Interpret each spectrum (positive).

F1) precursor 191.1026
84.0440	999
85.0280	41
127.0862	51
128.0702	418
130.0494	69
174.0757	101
C7H15N2O4+; most likely C7H14N2O4 as [M+H]+. No structure assigned. Likely class: Carboxylic acids and derivatives. tR 1.7 min.
Peak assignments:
  84.0440 C4H6NO+
  85.0280 C4H5O2+
  127.0862 C6H11N2O+ loss of CH2O2 + H2O
  128.0702 C6H10NO2+ loss of CH5NO2
  130.0494 C5H8NO3+ loss of C2H7NO
  174.0757 C7H12NO4+ loss of NH3
Chance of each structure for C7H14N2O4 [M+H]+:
  n5-(2-hydroxyethyl)-l-glutamine, NC(CCC(=O)NCCO)C(=O)O, p=41%
  other, p=59%

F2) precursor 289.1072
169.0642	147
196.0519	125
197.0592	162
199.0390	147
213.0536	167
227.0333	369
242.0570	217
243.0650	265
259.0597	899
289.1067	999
C16H16O5, [M+H]+: 5,10-dimethoxy-2,2-dimethylpyrano[3,2-g]chromen-8-one or an isomer (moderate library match). COc1c2c(c(OC)c3oc(=O)ccc13)OC(C)(C)C=C2. (Phenylpropanoids and polyketides > Coumarins and derivatives). tR 7.5 min.
Peak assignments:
  169.0642 C12H9O+
  197.0592 C13H9O2+ loss of C3H8O3
  213.0536 C13H9O3+ loss of C3H8O2
  242.0570 C14H10O4+•
  243.0650 C14H11O4+ loss of C2H6O
  259.0597 C14H11O5+ loss of C2H6
  289.1067 C16H17O5+ (precursor)

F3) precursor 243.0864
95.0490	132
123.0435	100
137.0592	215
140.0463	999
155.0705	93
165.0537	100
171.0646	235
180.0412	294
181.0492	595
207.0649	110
C11H15O6+; most likely C11H14O6 as [M+H]+. No structure assigned. Likely class: Organooxygen compounds. tR 5.3 min.
Peak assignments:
  95.0490 C6H7O+
  123.0435 C7H7O2+
  137.0592 C8H9O2+
  140.0463 C7H8O3+•
  155.0705 C8H11O3+ loss of C3H4O3
  165.0537 C9H9O3+ loss of C2H6O3
  171.0646 C8H11O4+ loss of C3H4O2
  180.0412 C9H8O4+•
  181.0492 C9H9O4+ loss of C2H6O2
  207.0649 C11H11O4+ loss of 2 H2O
Chance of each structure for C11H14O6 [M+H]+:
  2,3-dihydroxy-1-(4-hydroxy-3,5-dimethoxyphenyl)propan-1-one, COc1cc(C(=O)C(O)CO)cc(OC)c1O, p=48%
  methyl 2-hydroxy-2-(4-hydroxy-3,5-dimethoxyphenyl)acetate, COC(=O)C(O)c1cc(OC)c(O)c(OC)c1, p=4%
  other, p=48%

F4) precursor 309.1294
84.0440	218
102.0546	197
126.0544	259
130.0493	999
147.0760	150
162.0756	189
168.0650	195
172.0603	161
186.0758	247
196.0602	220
C11H21N2O8+; most likely C11H20N2O8 as [M+H]+. No structure assigned. tR 1.8 min.
Peak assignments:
  84.0440 C4H6NO+
  102.0546 C4H8NO2+
  126.0544 C6H8NO2+
  130.0493 C5H8NO3+
  147.0760 C5H11N2O3+
  162.0756 C6H12NO4+
  168.0650 C8H10NO3+
  172.0603 C7H10NO4+
  186.0758 C8H12NO4+
  196.0602 C9H10NO4+
Chance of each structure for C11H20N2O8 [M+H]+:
  NC(=O)CCC(NC1OC(CO)C(O)C(O)C1O)C(=O)O, p=10%
  other, p=90%

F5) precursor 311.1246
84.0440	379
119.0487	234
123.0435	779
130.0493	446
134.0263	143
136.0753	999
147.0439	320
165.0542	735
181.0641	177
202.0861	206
[M+H]+ of C14H18N2O6. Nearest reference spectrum Glutamyltyrosine, C(=O)(O)C(N)CCC(=O)NC(Cc1ccc(O)cc1)C(=O)O; the fit is partial, so an isomer is as likely. tR 1.9 min.
Peak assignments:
  84.0440 C4H6NO+
  119.0487 C8H7O+
  123.0435 C7H7O2+
  130.0493 C5H8NO3+
  136.0753 C8H10NO+
  147.0439 C9H7O2+
  165.0542 C9H9O3+
  202.0861 C12H12NO2+

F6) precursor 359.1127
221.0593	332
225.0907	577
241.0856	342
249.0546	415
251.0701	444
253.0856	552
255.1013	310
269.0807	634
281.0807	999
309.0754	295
C19H19O7+; most likely C19H18O7 as [M+H]+. No structure assigned. tR 6.7 min.
Peak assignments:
  221.0593 C15H9O2+
  225.0907 C15H13O2+
  241.0856 C15H13O3+
  249.0546 C16H9O3+
  251.0701 C16H11O3+
  253.0856 C16H13O3+
  255.1013 C16H15O3+
  269.0807 C16H13O4+ loss of C3H6O3
  281.0807 C17H13O4+ loss of C2H6O3
  309.0754 C18H13O5+ loss of CH6O2

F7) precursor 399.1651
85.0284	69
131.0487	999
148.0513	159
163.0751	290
C19H27O9+; most likely C19H26O9 as [M+H]+. No structure assigned. tR 6.7 min.
Peak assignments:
  85.0284 C4H5O2+
  131.0487 C9H7O+
  148.0513 C9H8O2+•
  163.0751 C10H11O2+

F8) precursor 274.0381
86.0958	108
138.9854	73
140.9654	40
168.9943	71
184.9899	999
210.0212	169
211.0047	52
C10H12NO6S+; most likely C10H11NO6S as [M+H]+. No structure assigned. Likely class: Carboxylic acids and derivatives. tR 3.3 min.
Peak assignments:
  168.9943 C7H5O3S+
  184.9899 C7H5O4S+ loss of C3H7NO2
  210.0212 C9H8NO3S+ loss of CH2O2 + H2O
  211.0047 C9H7O4S+ loss of CH5NO2

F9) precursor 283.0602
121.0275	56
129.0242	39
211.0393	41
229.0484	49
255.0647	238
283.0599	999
Ion formula C16H11O5+; adduct and structure open. tR 2.0 min.
Peak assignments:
  121.0275 C7H5O2+
  229.0484 C13H9O4+ loss of C3H2O
  255.0647 C15H11O4+ loss of CO
  283.0599 C16H11O5+ (precursor)

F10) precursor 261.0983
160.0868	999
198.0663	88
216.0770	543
C12H13N4O3+; most likely C12H12N4O3 as [M+H]+. No structure assigned. tR 3.8 min.
Peak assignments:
  160.0868 C9H10N3+
  198.0663 C11H8N3O+ loss of CH5NO2
  216.0770 C11H10N3O2+ loss of CH3NO

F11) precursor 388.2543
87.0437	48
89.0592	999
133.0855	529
Best structure, with high confidence: Octaethylene glycol, OCCOCCOCCOCCOCCOCCOCCOCCO (C16H34O9, [M+NH4]+). Likely class: Organooxygen compounds. tR 7.5 min.
Peak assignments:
  87.0437 C4H7O2+
  89.0592 C4H9O2+ (*CCOCCO)
  133.0855 C6H13O3+ (*CCOCCOCCO)
Chance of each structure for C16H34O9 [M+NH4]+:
  Octaethylene glycol, OCCOCCOCCOCCOCCOCCOCCOCCO, p=91%
  other, p=9%

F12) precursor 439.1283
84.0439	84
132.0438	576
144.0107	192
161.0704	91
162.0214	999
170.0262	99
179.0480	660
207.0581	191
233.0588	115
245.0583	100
C18H23N4O7S+; most likely C18H22N4O7S as [M+H]+. No structure assigned. Likely class: Carboxylic acids and derivatives. tR 6.9 min.
Peak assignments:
  84.0439 C4H6NO+
  132.0438 C8H6NO+
  144.0107 C5H6NO2S+
  161.0704 C9H9N2O+
  162.0214 C5H8NO3S+
  170.0262 C7H8NO2S+
  207.0581 C10H11N2OS+

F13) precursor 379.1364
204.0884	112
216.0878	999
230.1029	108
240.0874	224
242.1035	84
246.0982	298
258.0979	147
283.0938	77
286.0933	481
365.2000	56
C15H19N6O6+; most likely C15H18N6O6 as [M+H]+. No structure assigned. tR 5.9 min.
Peak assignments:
  204.0884 C11H12N2O2+•
  216.0878 C10H10N5O+
  230.1029 C11H12N5O+
  240.0874 C12H10N5O+
  242.1035 C12H12N5O+
  246.0982 C11H12N5O2+
  258.0979 C12H12N5O2+
  283.0938 C13H11N6O2+ loss of C2H8O4
  286.0933 C13H12N5O3+ loss of C2H7NO3
Chance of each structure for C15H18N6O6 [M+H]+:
  COC(=O)NC(C(=O)O)C(O)Cc1c(C)nc2n(C)c3nc[nH]c3c(=O)n12 (in silico), p=22%
  other, p=78%

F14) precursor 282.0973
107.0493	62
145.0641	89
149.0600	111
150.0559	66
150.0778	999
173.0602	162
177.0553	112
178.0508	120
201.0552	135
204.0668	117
Unknown. tR 3.2 min.

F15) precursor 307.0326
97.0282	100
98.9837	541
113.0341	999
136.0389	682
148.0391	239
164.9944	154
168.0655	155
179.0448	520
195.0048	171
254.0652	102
Ion formula C9H12N2O8P+; adduct and structure open. tR 1.8 min.
Peak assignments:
  97.0282 C5H5O2+
  98.9837 H4O4P+
  113.0341 C4H5N2O2+
  136.0389 C7H6NO2+
  148.0391 C8H6NO2+
  164.9944 C4H6O5P+
  168.0655 C8H10NO3+
  179.0448 C8H7N2O3+
  195.0048 C5H8O6P+
Chance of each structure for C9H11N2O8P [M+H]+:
  O=C1CC2OCC3OC(C4OP(=O)(O)OC34)N2C(=O)N1, p=11%
  O=c1ccn2c(n1)OC1C(OP(=O)(O)O)C(CO)OC12 (in silico), p=4%
  other, p=85%

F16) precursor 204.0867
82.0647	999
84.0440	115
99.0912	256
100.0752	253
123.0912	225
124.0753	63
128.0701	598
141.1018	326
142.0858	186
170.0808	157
Ion formula C8H14NO5+; adduct and structure open. tR 1.7 min.
Peak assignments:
  82.0647 C5H8N+
  84.0440 C4H6NO+
  100.0752 C5H10NO+
  124.0753 C7H10NO+ loss of CH4O4
  128.0701 C6H10NO2+ loss of C2H4O3
  142.0858 C7H12NO2+ loss of CH2O3

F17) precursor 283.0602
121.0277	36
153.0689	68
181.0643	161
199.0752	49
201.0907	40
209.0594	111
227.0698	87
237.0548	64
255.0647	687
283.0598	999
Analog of 1-Hydroxyanthraquinone (O=C1c2ccccc2C(=O)c2c(O)cccc21); mass difference +58.0055, +C2H2O2. Ion C16H11O5+, neutral C16H10O5. Treat the relationship as a lead only. tR 7.1 min.
Peak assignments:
  153.0689 C12H9+
  181.0643 C13H9O+
  199.0752 C13H11O2+ loss of C3O3
  209.0594 C14H9O2+ loss of C2H2O3
  227.0698 C14H11O3+ loss of C2O2
  237.0548 C15H9O3+ loss of CH2O2
  255.0647 C15H11O4+ loss of CO
  283.0598 C16H11O5+ (precursor)

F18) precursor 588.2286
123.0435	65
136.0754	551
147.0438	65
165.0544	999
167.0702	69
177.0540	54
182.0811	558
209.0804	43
Formula only (level 4): ion C26H38NO14+; adduct uncertain. tR 2.7 min.
Peak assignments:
  123.0435 C7H7O2+
  147.0438 C9H7O2+
  165.0544 C9H9O3+
  167.0702 C9H11O3+
  177.0540 C10H9O3+
  182.0811 C9H12NO3+
  209.0804 C11H13O4+

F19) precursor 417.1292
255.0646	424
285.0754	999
Unassigned. tR 7.7 min.

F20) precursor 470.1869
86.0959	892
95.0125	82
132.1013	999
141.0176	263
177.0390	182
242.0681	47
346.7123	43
Ion formula C18H32NO13+; adduct and structure open. tR 2.7 min.
Peak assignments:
  86.0959 C5H12N+
  95.0125 C5H3O2+
  132.1013 C6H14NO2+
  141.0176 C6H5O4+
  177.0390 C6H9O6+

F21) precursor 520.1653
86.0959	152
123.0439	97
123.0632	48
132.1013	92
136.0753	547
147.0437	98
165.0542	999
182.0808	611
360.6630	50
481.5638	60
C21H30NO14+; most likely C21H29NO14 as [M+H]+. No structure assigned. tR 2.7 min.
Peak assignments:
  86.0959 C5H12N+
  123.0439 C7H7O2+
  132.1013 C6H14NO2+
  136.0753 C8H10NO+
  147.0437 C9H7O2+
  165.0542 C9H9O3+
  182.0808 C9H12NO3+

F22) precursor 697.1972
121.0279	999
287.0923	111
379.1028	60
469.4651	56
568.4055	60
Ion formula C31H37O18+; adduct and structure open. tR 6.3 min.
Peak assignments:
  121.0279 C7H5O2+

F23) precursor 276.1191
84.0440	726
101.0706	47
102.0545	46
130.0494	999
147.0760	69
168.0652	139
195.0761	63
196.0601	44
gamma-Glutamylglutamine, C10H17N3O6, [M+H]+, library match (level 2). SMILES NC(=O)CCC(NC(=O)CCC(N)C(=O)O)C(=O)O. tR 1.7 min.
Peak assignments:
  84.0440 C4H6NO+
  101.0706 C4H9N2O+
  130.0494 C5H8NO3+
  147.0760 C5H11N2O3+
  168.0652 C8H10NO3+
  196.0601 C9H10NO4+ loss of CH8N2O2

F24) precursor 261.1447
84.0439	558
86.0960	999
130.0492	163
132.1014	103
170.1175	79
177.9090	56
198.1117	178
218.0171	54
[M+H]+ of gamma-Glutamylleucine (C11H20N2O5); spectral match. CC(C)CC(NC(=O)CCC(N)C(=O)O)C(=O)O A positional isomer or stereoisomer could give the same spectrum. Class: Organic acids and derivatives > Carboxylic acids and derivatives. tR 5.5 min.
Peak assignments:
  84.0439 C4H6NO+
  86.0960 C5H12N+
  130.0492 C5H8NO3+
  132.1014 C6H14NO2+
  170.1175 C9H16NO2+ loss of C2H5NO3
  198.1117 C10H16NO3+ loss of CH5NO2

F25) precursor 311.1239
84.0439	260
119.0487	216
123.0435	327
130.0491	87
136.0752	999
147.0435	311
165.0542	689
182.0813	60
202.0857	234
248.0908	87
C14H18N2O6, seen as [M+H]+. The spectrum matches Glutamyltyrosine, NC(CCC(=O)NC(Cc1ccc(O)cc1)C(=O)O)C(=O)O (MSI level 2). Compound class: Carboxylic acids and derivatives. tR 3.7 min.
Peak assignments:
  84.0439 C4H6NO+
  119.0487 C8H7O+
  123.0435 C7H7O2+
  130.0491 C5H8NO3+ (*C(=O)CCC(N)C(=O)O)
  136.0752 C8H10NO+ tyrosine immonium
  147.0435 C9H7O2+
  165.0542 C9H9O3+ (*C(Cc1ccc(O)cc1)C(=O)O)
  182.0813 C9H12NO3+ (*NC(Cc1ccc(O)cc1)C(=O)O)
  202.0857 C12H12NO2+
  248.0908 C13H14NO4+ loss of CH5NO2

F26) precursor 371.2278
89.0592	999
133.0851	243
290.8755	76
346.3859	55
Ion formula C16H35O9+; adduct and structure open. tR 7.4 min.
Peak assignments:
  89.0592 C4H9O2+
  133.0851 C6H13O3+

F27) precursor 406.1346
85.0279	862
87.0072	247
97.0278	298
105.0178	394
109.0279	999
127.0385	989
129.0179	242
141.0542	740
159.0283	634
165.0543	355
C16H24NO11+; most likely C16H20O11 as [M+NH4]+. No structure assigned. Likely class: Organooxygen compounds. tR 5.9 min.
Peak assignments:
  85.0279 C4H5O2+
  87.0072 C3H3O3+
  97.0278 C5H5O2+
  105.0178 C3H5O4+
  109.0279 C6H5O2+
  127.0385 C6H7O3+
  129.0179 C5H5O4+
  141.0542 C7H9O3+
  159.0283 C6H7O5+
  165.0543 C9H9O3+
Chance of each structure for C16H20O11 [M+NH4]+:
  COc1cc(OC2OC(COC(=O)CC(=O)O)C(O)C(O)C2O)ccc1O (in silico), p=13%
  other, p=87%

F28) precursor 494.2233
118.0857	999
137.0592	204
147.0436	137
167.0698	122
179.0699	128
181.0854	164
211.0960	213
Best ion formula, uncertain: C21H36NO12+. tR 1.9 min.
Peak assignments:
  137.0592 C8H9O2+
  147.0436 C9H7O2+
  167.0698 C9H11O3+
  179.0699 C10H11O3+
  181.0854 C10H13O3+
  211.0960 C11H15O4+

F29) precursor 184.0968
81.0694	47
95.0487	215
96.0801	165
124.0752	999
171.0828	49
Ion formula C9H14NO3+; adduct and structure open. Possibly formed in the source. tR 3.9 min.
Peak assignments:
  81.0694 C6H9+
  95.0487 C6H7O+ loss of C3H7NO2
  96.0801 C6H10N+ loss of C3H4O3
  124.0752 C7H10NO+ loss of C2H4O2

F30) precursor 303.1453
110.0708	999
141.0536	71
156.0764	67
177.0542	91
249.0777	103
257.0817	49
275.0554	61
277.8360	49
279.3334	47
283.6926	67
C15H19N4O3+; most likely C15H18N4O3 as [M+H]+. No structure assigned. Likely class: Carboxylic acids and derivatives. tR 2.8 min.
Peak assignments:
  110.0708 C5H8N3+
  141.0536 C7H9O3+
  156.0764 C6H10N3O2+
  177.0542 C10H9O3+
Chance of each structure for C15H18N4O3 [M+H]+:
  Histidinyl-Phenylalanine, NC(Cc1cnc[nH]1)C(=O)NC(Cc1ccccc1)C(=O)O, p=24%
  other, p=76%

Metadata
Species: Sorghum bicolor
Instrument: Orbitrap Fusion
Sample: method: HSS T3 reversed-phase LC, positive ESI, Orbitrap Fusion; strain: accession PI29; material: root
Study: Sorghum Root Metabolomics
Keywords: Sorghum, root, plant
